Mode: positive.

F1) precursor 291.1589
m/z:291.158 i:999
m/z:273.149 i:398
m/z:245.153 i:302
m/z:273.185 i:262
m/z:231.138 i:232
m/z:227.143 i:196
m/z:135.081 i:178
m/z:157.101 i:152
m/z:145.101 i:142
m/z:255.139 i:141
The ion is C17H23O4+. Eluted at 452 s.
Annotated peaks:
- 157.101 = C12H13+
- 227.143 = C16H19O+
- 231.138 = C15H19O2+
- 245.153 = C16H21O2+
- 255.139 = C17H19O2+
- 273.149 = C17H21O3+
- 291.158 = C17H23O4+ (precursor)

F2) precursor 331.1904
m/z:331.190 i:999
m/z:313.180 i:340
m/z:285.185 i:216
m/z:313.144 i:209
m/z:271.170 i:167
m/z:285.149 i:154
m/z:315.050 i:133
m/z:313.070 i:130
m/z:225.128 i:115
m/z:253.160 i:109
The ion is C20H27O4+. Eluted at 436 s.
Annotated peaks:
- 225.128 = C16H17O+
- 253.160 = C18H21O+
- 271.170 = C18H23O2+
- 285.149 = C18H21O3+
- 285.185 = C19H25O2+
- 313.180 = C20H25O3+
- 331.190 = C20H27O4+ (precursor)

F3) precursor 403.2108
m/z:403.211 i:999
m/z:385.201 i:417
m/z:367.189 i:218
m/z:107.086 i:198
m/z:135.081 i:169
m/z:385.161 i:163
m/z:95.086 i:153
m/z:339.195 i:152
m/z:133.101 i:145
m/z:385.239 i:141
The ion is C23H31O6+. Eluted at 441 s.
Annotated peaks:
- 95.086 = C7H11+
- 107.086 = C8H11+
- 385.201 = C23H29O5+
- 403.211 = C23H31O6+ (precursor)

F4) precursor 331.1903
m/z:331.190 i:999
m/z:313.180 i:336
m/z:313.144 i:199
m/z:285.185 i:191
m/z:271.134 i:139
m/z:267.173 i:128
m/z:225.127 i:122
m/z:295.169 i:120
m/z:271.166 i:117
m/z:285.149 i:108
The ion is C20H27O4+. Eluted at 442 s.
Annotated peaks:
- 225.127 = C16H17O+
- 271.134 = C17H19O3+
- 285.149 = C18H21O3+
- 285.185 = C19H25O2+
- 295.169 = C20H23O2+
- 313.180 = C20H25O3+
- 331.190 = C20H27O4+ (precursor)

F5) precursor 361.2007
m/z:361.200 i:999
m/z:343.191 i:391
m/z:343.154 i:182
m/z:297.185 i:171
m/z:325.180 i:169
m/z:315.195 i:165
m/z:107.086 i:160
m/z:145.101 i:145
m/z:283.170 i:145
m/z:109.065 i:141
The ion is C21H29O5+. Eluted at 438 s.
Annotated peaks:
- 107.086 = C8H11+
- 109.065 = C7H9O+
- 283.170 = C19H23O2+
- 297.185 = C20H25O2+
- 315.195 = C20H27O3+
- 343.191 = C21H27O4+
- 361.200 = C21H29O5+ (precursor)

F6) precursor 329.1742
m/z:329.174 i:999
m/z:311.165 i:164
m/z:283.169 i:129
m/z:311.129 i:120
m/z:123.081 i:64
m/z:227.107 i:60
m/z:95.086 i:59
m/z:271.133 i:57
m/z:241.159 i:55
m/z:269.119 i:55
The ion is C20H25O4+. Eluted at 450 s.
Annotated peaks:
- 95.086 = C7H11+
- 123.081 = C8H11O+
- 227.107 = C15H15O2+
- 241.159 = C17H21O+
- 269.119 = C17H17O3+
- 271.133 = C17H19O3+
- 283.169 = C19H23O2+
- 311.165 = C20H23O3+
- 329.174 = C20H25O4+ (precursor)

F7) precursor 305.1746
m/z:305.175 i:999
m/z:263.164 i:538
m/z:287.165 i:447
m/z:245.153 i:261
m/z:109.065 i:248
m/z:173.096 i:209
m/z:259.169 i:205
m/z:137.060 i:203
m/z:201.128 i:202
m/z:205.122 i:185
Level 3: related to the [M+H-2H2O]+ ion of Dihydroartemisinin, CC1CCC2C(C)C(O)OC3OC4(C)CCC1C32OO4, with +C3H4O (+56.0262 Da). 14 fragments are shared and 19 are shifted. Ion formula C18H25O4+. The scaffold is a hypothesis. Eluted at 435 s.
Annotated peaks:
- 109.065 = C7H9O+
- 137.060 = C8H9O2+
- 173.096 = C12H13O+
- 201.128 = C14H17O+
- 205.122 = C13H17O2+
- 245.153 = C16H21O2+
- 259.169 = C17H23O2+
- 287.165 = C18H23O3+
- 305.175 = C18H25O4+ (precursor)

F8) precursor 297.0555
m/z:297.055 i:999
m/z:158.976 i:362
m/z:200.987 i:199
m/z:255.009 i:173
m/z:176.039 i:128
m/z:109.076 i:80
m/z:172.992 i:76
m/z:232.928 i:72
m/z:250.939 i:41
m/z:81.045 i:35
Formula C14H14Cl2N2O, ion [M+H]+. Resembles imazalil (C=CCOC(Cn1ccnc1)c1ccc(Cl)cc1Cl) but not peak for peak; possibly an isomer. (Benzenoids > Benzene and substituted derivatives). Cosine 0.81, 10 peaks. Eluted at 446 s.
Annotated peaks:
- 81.045 = C4H5N2+
- 109.076 = C6H9N2+
- 158.976 = C7H5Cl2+
- 172.992 = C8H7Cl2+
- 176.039 = C11H9Cl+•
- 200.987 = C9H7Cl2O+
- 255.009 = C11H9Cl2N2O+
- 297.055 = C14H15Cl2N2O+ (precursor)

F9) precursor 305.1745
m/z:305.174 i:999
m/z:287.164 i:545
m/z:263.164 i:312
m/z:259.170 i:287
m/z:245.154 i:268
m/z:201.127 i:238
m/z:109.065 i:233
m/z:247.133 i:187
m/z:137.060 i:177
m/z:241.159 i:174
The ion is C18H25O4+. Eluted at 441 s.
Annotated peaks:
- 109.065 = C7H9O+
- 137.060 = C8H9O2+
- 201.127 = C14H17O+
- 241.159 = C17H21O+
- 245.154 = C16H21O2+
- 247.133 = C15H19O3+
- 259.170 = C17H23O2+
- 263.164 = C16H23O3+
- 287.164 = C18H23O3+
- 305.174 = C18H25O4+ (precursor)

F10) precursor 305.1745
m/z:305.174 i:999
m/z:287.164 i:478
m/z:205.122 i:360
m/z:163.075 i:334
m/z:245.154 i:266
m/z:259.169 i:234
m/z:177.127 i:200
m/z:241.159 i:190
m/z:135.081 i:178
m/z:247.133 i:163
The ion is C18H25O4+. Eluted at 454 s.
Annotated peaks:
- 163.075 = C10H11O2+
- 177.127 = C12H17O+
- 205.122 = C13H17O2+
- 241.159 = C17H21O+
- 245.154 = C16H21O2+
- 247.133 = C15H19O3+
- 259.169 = C17H23O2+
- 287.164 = C18H23O3+
- 305.174 = C18H25O4+ (precursor)

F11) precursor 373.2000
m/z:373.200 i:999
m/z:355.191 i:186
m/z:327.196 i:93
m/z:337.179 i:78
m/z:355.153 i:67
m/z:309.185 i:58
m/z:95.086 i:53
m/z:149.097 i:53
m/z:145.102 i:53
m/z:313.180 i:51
The ion is C22H29O5+. Eluted at 449 s.
Annotated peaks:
- 95.086 = C7H11+
- 149.097 = C10H13O+
- 309.185 = C21H25O2+
- 313.180 = C20H25O3+
- 327.196 = C21H27O3+
- 355.191 = C22H27O4+
- 373.200 = C22H29O5+ (precursor)
Chance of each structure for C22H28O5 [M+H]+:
- meprednisone, CC1CC2C3CCC4=CC(=O)C=CC4(C)C3C(=O)CC2(C)C1(O)C(=O)CO: 0.12
- none of these: 0.88

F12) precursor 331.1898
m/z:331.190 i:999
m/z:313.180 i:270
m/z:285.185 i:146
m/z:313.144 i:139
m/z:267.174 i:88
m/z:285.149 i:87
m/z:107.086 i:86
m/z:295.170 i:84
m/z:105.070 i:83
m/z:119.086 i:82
The ion is C20H27O4+. Eluted at 456 s.
Annotated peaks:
- 105.070 = C8H9+
- 107.086 = C8H11+
- 119.086 = C9H11+
- 267.174 = C19H23O+
- 285.149 = C18H21O3+
- 285.185 = C19H25O2+
- 295.170 = C20H23O2+
- 313.180 = C20H25O3+
- 331.190 = C20H27O4+ (precursor)

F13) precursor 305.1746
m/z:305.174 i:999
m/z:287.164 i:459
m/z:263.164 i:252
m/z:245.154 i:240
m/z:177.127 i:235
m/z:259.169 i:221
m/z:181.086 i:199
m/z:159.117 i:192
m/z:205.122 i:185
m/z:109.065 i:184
The ion is C18H25O4+. Eluted at 447 s.
Annotated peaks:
- 109.065 = C7H9O+
- 177.127 = C12H17O+
- 181.086 = C10H13O3+
- 205.122 = C13H17O2+
- 245.154 = C16H21O2+
- 259.169 = C17H23O2+
- 263.164 = C16H23O3+
- 287.164 = C18H23O3+
- 305.174 = C18H25O4+ (precursor)

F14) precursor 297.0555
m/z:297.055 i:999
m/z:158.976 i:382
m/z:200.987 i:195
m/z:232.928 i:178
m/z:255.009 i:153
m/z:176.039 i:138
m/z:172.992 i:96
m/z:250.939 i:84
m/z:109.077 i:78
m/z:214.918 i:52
[M+H]+ of C14H14Cl2N2O: imazalil, C=CCOC(Cn1ccnc1)c1ccc(Cl)cc1Cl, or an isomer much like it. Class: Benzene and substituted derivatives. Eluted at 452 s.
Annotated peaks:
- 109.077 = C6H9N2+
- 158.976 = C7H5Cl2+
- 172.992 = C8H7Cl2+
- 176.039 = C11H9Cl+•
- 200.987 = C9H7Cl2O+
- 255.009 = C11H9Cl2N2O+
- 297.055 = C14H15Cl2N2O+ (precursor)
Chance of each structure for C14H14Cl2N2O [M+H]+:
- imazalil, C=CCOC(Cn1ccnc1)c1ccc(Cl)cc1Cl: 0.44
- none of these: 0.56

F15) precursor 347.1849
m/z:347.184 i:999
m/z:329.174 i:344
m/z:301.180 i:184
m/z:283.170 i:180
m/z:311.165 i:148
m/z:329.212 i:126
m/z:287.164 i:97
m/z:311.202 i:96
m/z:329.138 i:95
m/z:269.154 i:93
The ion is C20H27O5+. Eluted at 448 s.
Annotated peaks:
- 269.154 = C18H21O2+
- 283.170 = C19H23O2+
- 301.180 = C19H25O3+
- 311.165 = C20H23O3+
- 329.174 = C20H25O4+
- 347.184 = C20H27O5+ (precursor)

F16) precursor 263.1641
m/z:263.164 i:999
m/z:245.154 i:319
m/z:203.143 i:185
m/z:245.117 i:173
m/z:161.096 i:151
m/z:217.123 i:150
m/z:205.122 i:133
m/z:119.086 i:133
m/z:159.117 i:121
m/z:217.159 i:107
The ion is C16H23O3+. Eluted at 446 s.
Annotated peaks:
- 119.086 = C9H11+
- 161.096 = C11H13O+
- 203.143 = C14H19O+
- 205.122 = C13H17O2+
- 217.123 = C14H17O2+
- 217.159 = C15H21O+
- 245.154 = C16H21O2+
- 263.164 = C16H23O3+ (precursor)

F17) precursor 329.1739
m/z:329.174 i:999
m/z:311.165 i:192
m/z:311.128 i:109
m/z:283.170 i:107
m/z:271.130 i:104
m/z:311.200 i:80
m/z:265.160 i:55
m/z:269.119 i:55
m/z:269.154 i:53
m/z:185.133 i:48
The ion is C20H25O4+. Eluted at 459 s.
Annotated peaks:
- 185.133 = C14H17+
- 265.160 = C19H21O+
- 269.119 = C17H17O3+
- 269.154 = C18H21O2+
- 283.170 = C19H23O2+
- 311.165 = C20H23O3+
- 329.174 = C20H25O4+ (precursor)

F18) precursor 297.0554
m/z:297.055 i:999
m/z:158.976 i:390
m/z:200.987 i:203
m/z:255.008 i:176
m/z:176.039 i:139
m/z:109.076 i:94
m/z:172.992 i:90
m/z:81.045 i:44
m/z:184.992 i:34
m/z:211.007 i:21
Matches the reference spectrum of imazalil. Formula C14H14Cl2N2O, ion [M+H]+, structure C=CCOC(Cn1ccnc1)c1ccc(Cl)cc1Cl. Eluted at 440 s.
Annotated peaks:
- 81.045 = C4H5N2+ (piece *Cn1ccnc1)
- 109.076 = C6H9N2+
- 158.976 = C7H5Cl2+
- 172.992 = C8H7Cl2+
- 176.039 = C11H9Cl+•
- 184.992 = C9H7Cl2+
- 200.987 = C9H7Cl2O+
- 211.007 = C11H9Cl2+
- 255.008 = C11H9Cl2N2O+
- 297.055 = C14H15Cl2N2O+ (precursor)

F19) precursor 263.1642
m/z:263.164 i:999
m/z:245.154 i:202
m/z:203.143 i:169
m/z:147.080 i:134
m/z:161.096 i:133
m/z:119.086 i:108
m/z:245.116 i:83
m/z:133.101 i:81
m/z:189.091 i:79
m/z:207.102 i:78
The ion is C16H23O3+. Eluted at 451 s.
Annotated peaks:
- 119.086 = C9H11+
- 147.080 = C10H11O+
- 161.096 = C11H13O+
- 189.091 = C12H13O2+
- 203.143 = C14H19O+
- 207.102 = C12H15O3+
- 245.154 = C16H21O2+
- 263.164 = C16H23O3+ (precursor)

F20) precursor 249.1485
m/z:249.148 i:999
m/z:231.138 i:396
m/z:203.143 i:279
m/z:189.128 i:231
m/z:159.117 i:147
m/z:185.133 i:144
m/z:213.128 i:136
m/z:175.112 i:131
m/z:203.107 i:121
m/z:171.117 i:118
The ion is C15H21O3+. Class: Prenol lipids. Eluted at 438 s.
Annotated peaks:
- 171.117 = C13H15+
- 175.112 = C12H15O+
- 185.133 = C14H17+
- 189.128 = C13H17O+
- 203.107 = C13H15O2+
- 203.143 = C14H19O+
- 213.128 = C15H17O+
- 231.138 = C15H19O2+
- 249.148 = C15H21O3+ (precursor)

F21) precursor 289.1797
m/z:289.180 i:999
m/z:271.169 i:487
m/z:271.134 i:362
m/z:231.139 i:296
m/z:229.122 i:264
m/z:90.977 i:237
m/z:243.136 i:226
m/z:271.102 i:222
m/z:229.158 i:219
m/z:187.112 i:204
The ion is C18H25O3+. Eluted at 445 s.
Annotated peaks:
- 187.112 = C13H15O+
- 231.139 = C15H19O2+
- 271.169 = C18H23O2+
- 289.180 = C18H25O3+ (precursor)

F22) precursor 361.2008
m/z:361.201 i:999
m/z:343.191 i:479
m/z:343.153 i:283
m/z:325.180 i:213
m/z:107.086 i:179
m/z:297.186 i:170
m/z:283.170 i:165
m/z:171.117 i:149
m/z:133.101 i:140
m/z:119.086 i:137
The ion is C21H29O5+. Eluted at 444 s.
Annotated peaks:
- 107.086 = C8H11+
- 119.086 = C9H11+
- 171.117 = C13H15+
- 283.170 = C19H23O2+
- 297.186 = C20H25O2+
- 325.180 = C21H25O3+
- 343.191 = C21H27O4+
- 361.201 = C21H29O5+ (precursor)

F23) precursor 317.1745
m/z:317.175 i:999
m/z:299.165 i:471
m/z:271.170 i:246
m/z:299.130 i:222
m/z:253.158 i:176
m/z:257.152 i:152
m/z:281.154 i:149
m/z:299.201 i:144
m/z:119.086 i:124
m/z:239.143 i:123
The ion is C19H25O4+. Eluted at 437 s.
Annotated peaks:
- 119.086 = C9H11+
- 239.143 = C17H19O+
- 271.170 = C18H23O2+
- 281.154 = C19H21O2+
- 299.165 = C19H23O3+
- 317.175 = C19H25O4+ (precursor)

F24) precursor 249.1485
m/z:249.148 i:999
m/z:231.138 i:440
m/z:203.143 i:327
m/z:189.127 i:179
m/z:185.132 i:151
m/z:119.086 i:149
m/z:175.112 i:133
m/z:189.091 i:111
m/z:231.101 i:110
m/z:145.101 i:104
The ion is C15H21O3+. Class: Prenol lipids. Eluted at 444 s.
Annotated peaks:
- 119.086 = C9H11+
- 175.112 = C12H15O+
- 185.132 = C14H17+
- 189.091 = C12H13O2+
- 189.127 = C13H17O+
- 203.143 = C14H19O+
- 231.138 = C15H19O2+
- 249.148 = C15H21O3+ (precursor)

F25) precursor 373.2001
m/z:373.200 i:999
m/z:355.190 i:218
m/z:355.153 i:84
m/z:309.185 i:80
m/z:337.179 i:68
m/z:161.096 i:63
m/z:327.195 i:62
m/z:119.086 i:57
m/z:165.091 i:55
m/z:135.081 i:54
The ion is C22H29O5+. Eluted at 443 s.
Annotated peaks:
- 119.086 = C9H11+
- 161.096 = C11H13O+
- 165.091 = C10H13O2+
- 309.185 = C21H25O2+
- 355.190 = C22H27O4+
- 373.200 = C22H29O5+ (precursor)
Chance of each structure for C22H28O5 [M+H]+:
- C=C1CC2C3CCC4=CC(=O)CCC4(C)C3C(=O)CC2(C)C1(O)C(=O)CO: 0.06
- CC1CC2C3CCC4=CC(=O)CCC4(C)C3C(=O)CC2(C)C1C(=O)C(=O)O: 0.04
- none of these: 0.90

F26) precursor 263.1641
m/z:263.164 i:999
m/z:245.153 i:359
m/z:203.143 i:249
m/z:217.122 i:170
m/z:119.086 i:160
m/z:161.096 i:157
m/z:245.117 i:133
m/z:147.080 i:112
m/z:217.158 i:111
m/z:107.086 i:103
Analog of Damsin (C=C1C(=O)OC2C1CCC(C)C1CCC(=O)C12C); mass difference +14.0157, +CH2. (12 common, 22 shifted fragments) Formula C16H22O3, [M+H]+. The scaffold is a hypothesis. Eluted at 458 s.
Annotated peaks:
- 107.086 = C8H11+
- 119.086 = C9H11+
- 147.080 = C10H11O+
- 161.096 = C11H13O+
- 203.143 = C14H19O+
- 245.153 = C16H21O2+
- 263.164 = C16H23O3+ (precursor)

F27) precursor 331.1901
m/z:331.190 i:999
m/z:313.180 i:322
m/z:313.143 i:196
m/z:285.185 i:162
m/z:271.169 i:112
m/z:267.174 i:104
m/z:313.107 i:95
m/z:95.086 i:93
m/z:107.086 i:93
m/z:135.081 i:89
The ion is C20H27O4+. Eluted at 450 s.
Annotated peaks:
- 95.086 = C7H11+
- 107.086 = C8H11+
- 285.185 = C19H25O2+
- 313.180 = C20H25O3+
- 331.190 = C20H27O4+ (precursor)

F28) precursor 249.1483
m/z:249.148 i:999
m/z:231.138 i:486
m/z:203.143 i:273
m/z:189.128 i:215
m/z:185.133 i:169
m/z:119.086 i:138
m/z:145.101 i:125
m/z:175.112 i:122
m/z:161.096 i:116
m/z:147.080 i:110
Ion C15H21O3+, likely [M+H]+ of C15H20O3; structure open. Class: Prenol lipids. Eluted at 450 s.
Annotated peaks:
- 119.086 = C9H11+
- 147.080 = C10H11O+
- 161.096 = C11H13O+
- 175.112 = C12H15O+
- 185.133 = C14H17+
- 189.128 = C13H17O+
- 203.143 = C14H19O+
- 231.138 = C15H19O2+
- 249.148 = C15H21O3+ (precursor)

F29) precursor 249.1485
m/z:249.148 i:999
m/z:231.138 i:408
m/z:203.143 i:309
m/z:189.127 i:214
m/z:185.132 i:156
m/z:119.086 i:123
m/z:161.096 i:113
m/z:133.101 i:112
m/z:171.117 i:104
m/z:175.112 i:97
Ion C15H21O3+, likely [M+H]+ of C15H20O3; structure open. Class: Prenol lipids. Eluted at 456 s.
Annotated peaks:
- 119.086 = C9H11+
- 161.096 = C11H13O+
- 171.117 = C13H15+
- 175.112 = C12H15O+
- 185.132 = C14H17+
- 189.127 = C13H17O+
- 203.143 = C14H19O+
- 231.138 = C15H19O2+
- 249.148 = C15H21O3+ (precursor)

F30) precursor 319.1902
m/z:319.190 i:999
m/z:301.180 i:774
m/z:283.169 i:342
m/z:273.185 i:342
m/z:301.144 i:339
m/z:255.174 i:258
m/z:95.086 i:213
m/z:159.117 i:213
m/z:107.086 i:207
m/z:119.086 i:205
The ion is C19H27O4+. Eluted at 458 s.
Annotated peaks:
- 95.086 = C7H11+
- 107.086 = C8H11+
- 119.086 = C9H11+
- 255.174 = C18H23O+
- 273.185 = C18H25O2+
- 283.169 = C19H23O2+
- 301.180 = C19H25O3+
- 319.190 = C19H27O4+ (precursor)

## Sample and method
Source given for the study: environmental samples
Acquired on: Q Exactive
Preparation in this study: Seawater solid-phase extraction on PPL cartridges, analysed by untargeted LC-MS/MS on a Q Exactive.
Extract: PPL solid-phase extraction
Material: coastal sea water DOM
Study: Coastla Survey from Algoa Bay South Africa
